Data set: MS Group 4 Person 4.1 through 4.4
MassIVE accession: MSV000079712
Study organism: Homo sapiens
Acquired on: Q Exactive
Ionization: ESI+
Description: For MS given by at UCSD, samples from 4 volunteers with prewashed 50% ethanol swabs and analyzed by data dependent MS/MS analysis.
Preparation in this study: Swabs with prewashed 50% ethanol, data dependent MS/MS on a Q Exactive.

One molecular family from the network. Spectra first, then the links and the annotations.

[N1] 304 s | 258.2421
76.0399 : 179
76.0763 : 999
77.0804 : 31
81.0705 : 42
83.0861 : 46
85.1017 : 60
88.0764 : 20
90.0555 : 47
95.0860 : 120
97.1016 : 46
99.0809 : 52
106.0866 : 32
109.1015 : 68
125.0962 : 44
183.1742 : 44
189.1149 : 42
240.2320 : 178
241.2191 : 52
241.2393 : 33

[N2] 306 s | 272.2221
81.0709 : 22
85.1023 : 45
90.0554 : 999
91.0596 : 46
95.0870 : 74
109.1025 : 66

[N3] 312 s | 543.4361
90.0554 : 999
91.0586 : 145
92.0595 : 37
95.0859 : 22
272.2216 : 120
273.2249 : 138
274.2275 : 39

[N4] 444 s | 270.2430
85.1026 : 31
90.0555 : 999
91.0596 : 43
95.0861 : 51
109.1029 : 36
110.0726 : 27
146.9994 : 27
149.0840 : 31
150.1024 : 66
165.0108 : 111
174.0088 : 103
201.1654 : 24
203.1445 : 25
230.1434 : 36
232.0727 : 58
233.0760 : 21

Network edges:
N2 to N3: +271.2140, +C15H29NO3
N4 to N2: +1.9791, +O -CH2
N1 to N2: +13.9800, +O -H2

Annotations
N2: Neutral formula C15H29NO3 ([M+H]+); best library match N-Dodecanoyl-N-methylglycine, SMILES CCCCCCCCCCCC(=O)N(C)CC(=O)O. Could also be CCCCCCCCCCCC(=O)NC(C)C(=O)O.
N3: Composition C30H59N2O6+; not identified further.
N4: C16H32NO2+; most likely C16H31NO2 as [M+H]+. No structure assigned.
N1: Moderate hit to Lauric isopropanolamide, CCCCCCCCCCCC(=O)NCC(C)O; C15H31NO2 as [M+H]+. The formula is firmer than the structure. The spectrum does not place double bonds or branches.
